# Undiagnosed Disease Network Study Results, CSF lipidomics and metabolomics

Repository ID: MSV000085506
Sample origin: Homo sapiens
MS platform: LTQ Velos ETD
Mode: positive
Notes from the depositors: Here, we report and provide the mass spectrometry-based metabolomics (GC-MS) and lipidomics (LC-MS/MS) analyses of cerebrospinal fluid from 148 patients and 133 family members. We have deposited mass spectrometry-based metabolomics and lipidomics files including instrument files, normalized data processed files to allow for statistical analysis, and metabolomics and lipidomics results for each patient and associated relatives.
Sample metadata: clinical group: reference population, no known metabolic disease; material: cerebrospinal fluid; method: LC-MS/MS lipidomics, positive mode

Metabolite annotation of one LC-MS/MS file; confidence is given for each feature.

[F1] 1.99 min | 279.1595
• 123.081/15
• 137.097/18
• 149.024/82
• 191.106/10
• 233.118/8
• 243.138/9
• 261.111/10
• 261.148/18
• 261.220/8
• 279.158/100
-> Ion C16H23O4+, likely [M+H]+ of C16H22O4; structure open. Likely class: Benzene and substituted derivatives. Confidence 0.91.
Peak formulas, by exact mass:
123.081 C8H11O+ (loss of C8H12O3)
137.097 C9H13O+ (loss of C7H10O3)
149.024 C8H5O3+ (loss of C8H18O)
233.118 C14H17O3+ (loss of C2H6O)
243.138 C16H19O2+ (loss of 2 H2O)
279.158 C16H23O4+ precursor
Candidates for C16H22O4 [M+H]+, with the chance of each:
Dibutyl phthalate, CCCCOC(=O)c1ccccc1C(=O)OCCCC, p=0.30
Diisobutyl phthalate, CC(C)COC(=O)c1ccccc1C(=O)OCC(C)C, p=0.07
MEHP, CCCCC(CC)COC(=O)c1ccccc1C(=O)O, p=0.06
Octyl hydrogen phthalate, CCCCCCCCOC(=O)c1ccccc1C(=O)O, p=0.05
none of these, p=0.52

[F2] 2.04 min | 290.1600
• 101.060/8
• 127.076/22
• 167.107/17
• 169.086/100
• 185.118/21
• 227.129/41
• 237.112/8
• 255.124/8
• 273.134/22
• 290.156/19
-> The ion is C13H24NO6+. Confidence 0.99.
Peak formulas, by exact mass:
101.060 C5H9O2+ (loss of C8H15NO4)
127.076 C7H11O2+ (loss of C6H13NO4)
167.107 C10H15O2+ (loss of C3H9NO4)
169.086 C9H13O3+ (loss of C4H11NO3)
185.118 C10H17O3+ (loss of C3H7NO3)
227.129 C12H19O4+ (loss of CH5NO2)
237.112 C13H17O4+ (loss of 2 H2O + NH3)
255.124 C13H19O5+ (loss of H2O + NH3)
273.134 C13H21O6+ (loss of NH3)

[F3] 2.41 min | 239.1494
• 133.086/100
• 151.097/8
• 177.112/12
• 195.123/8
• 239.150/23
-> [M+H]+ of C10H22O6: pentaethylene glycol, OCCOCCOCCOCCOCCO. Likely class: Organooxygen compounds. Confidence 0.93.
Peak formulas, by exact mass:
133.086 C6H13O3+ (loss of C4H10O3)
151.097 C6H15O4+ (loss of C4H8O2)
177.112 C8H17O4+ (loss of C2H6O2)
195.123 C8H19O5+ (loss of C2H4O)
239.150 C10H23O6+ precursor
Candidates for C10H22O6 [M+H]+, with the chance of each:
pentaethylene glycol, OCCOCCOCCOCCOCCO, p=0.93
none of these, p=0.07

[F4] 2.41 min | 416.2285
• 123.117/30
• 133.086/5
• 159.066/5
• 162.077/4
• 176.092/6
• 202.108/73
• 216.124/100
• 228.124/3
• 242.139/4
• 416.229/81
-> Ion formula probably C20H34NO8+. Confidence 0.51.
Peak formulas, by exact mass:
123.117 C9H15+
133.086 C6H13O3+
159.066 C7H11O4+
176.092 C7H14NO4+
202.108 C9H16NO4+
216.124 C10H18NO4+
242.139 C12H20NO4+ (loss of C8H14O4)
416.229 C20H34NO8+ precursor

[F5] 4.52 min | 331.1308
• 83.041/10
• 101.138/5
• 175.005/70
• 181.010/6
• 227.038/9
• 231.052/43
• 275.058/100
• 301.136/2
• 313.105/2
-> Unassigned.

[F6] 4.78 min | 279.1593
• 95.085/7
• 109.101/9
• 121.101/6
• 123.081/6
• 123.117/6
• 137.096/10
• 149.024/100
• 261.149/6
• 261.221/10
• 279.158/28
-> Ion C16H23O4+, likely [M+H]+ of C16H22O4; structure open. Likely class: Benzene and substituted derivatives. Confidence 0.95.
Peak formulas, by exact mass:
95.085 C7H11+ (loss of C9H12O4)
109.101 C8H13+ (loss of C8H10O4)
121.101 C9H13+ (loss of C7H10O4)
123.081 C8H11O+ (loss of C8H12O3)
123.117 C9H15+ (loss of C7H8O4)
137.096 C9H13O+ (loss of C7H10O3)
149.024 C8H5O3+ (loss of C8H18O)
261.149 C16H21O3+ (loss of H2O)
279.158 C16H23O4+ precursor
Candidates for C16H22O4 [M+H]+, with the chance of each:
Dibutyl phthalate, CCCCOC(=O)c1ccccc1C(=O)OCCCC, p=0.30
Diisobutyl phthalate, CC(C)COC(=O)c1ccccc1C(=O)OCC(C)C, p=0.07
MEHP, CCCCC(CC)COC(=O)c1ccccc1C(=O)O, p=0.06
Octyl hydrogen phthalate, CCCCCCCCOC(=O)c1ccccc1C(=O)O, p=0.05
none of these, p=0.52

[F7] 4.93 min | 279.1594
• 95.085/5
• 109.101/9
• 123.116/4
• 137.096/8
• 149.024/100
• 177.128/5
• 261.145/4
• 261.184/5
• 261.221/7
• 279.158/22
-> Ion C16H23O4+, likely [M+H]+ of C16H22O4; structure open. Confidence 0.96.
Peak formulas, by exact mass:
95.085 C7H11+ (loss of C9H12O4)
109.101 C8H13+ (loss of C8H10O4)
123.116 C9H15+ (loss of C7H8O4)
137.096 C9H13O+ (loss of C7H10O3)
149.024 C8H5O3+ (loss of C8H18O)
177.128 C12H17O+ (loss of C4H6O3)
279.158 C16H23O4+ precursor
Candidates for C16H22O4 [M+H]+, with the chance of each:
Dibutyl phthalate, CCCCOC(=O)c1ccccc1C(=O)OCCCC, p=0.30
Diisobutyl phthalate, CC(C)COC(=O)c1ccccc1C(=O)OCC(C)C, p=0.07
MEHP, CCCCC(CC)COC(=O)c1ccccc1C(=O)O, p=0.06
Octyl hydrogen phthalate, CCCCCCCCOC(=O)c1ccccc1C(=O)O, p=0.05
none of these, p=0.52

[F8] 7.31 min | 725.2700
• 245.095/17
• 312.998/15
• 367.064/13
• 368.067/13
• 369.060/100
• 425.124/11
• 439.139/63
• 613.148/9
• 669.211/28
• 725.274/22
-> The ion is best explained as C30H50N2O14PS+.
Peak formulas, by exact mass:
245.095 C11H18O4P+
613.148 C22H34N2O14PS+ (loss of C8H16)
669.211 C26H42N2O14PS+ (loss of C4H8)
725.274 C30H50N2O14PS+ precursor

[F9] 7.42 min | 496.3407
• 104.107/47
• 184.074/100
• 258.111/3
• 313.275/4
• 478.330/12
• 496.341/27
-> Level 3: LPC 16:0 | C24H50NO7P | [M+H]+.
Peak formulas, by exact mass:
104.107 C5H14NO+
184.074 C5H15NO4P+
313.275 C19H37O3+ (loss of C5H14NO4P)
478.330 C24H49NO6P+ (loss of H2O)
496.341 C24H51NO7P+ precursor

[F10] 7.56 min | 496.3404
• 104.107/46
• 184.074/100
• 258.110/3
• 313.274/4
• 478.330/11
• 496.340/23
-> Fragments are those of a lysophosphatidylcholine. Mass fits LPC 16:0, C24H50NO7P, as [M+H]+. The spectrum gives chain length, not branching or attachment site.
Peak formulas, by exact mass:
104.107 C5H14NO+
184.074 C5H15NO4P+
478.330 C24H49NO6P+ (loss of H2O)
496.340 C24H51NO7P+ precursor

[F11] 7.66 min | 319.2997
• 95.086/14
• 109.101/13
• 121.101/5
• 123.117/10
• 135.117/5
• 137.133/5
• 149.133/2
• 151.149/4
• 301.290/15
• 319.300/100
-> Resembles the [M+H-H2O]+ spectrum of FA 18:2 (m/z 263.2369); the precursor differs by +C4H8. Ion formula C22H39O+. Probably C4H8 more (longer chain); the site is not known. The scaffold is a hypothesis.
Peak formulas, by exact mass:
95.086 C7H11+
109.101 C8H13+
121.101 C9H13+ (loss of C13H26O)
123.117 C9H15+ (loss of C13H24O)
135.117 C10H15+ (loss of C12H24O)
137.133 C10H17+ (loss of C12H22O)
149.133 C11H17+ (loss of C11H22O)
151.149 C11H19+ (loss of C11H20O)
301.290 C22H37+ (loss of H2O)
319.300 C22H39O+ precursor

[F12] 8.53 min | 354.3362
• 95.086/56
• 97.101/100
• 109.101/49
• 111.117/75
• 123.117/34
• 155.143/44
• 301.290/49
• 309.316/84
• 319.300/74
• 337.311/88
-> The ion is C22H44NO2+. Confidence 0.99.
Peak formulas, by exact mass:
95.086 C7H11+
97.101 C7H13+
109.101 C8H13+
111.117 C8H15+
123.117 C9H15+
155.143 C10H19O+ (loss of C12H25NO)
301.290 C22H37+ (loss of 2 H2O + NH3)
309.316 C21H41O+ (loss of CH3NO)
319.300 C22H39O+ (loss of H2O + NH3)
337.311 C22H41O2+ (loss of NH3)
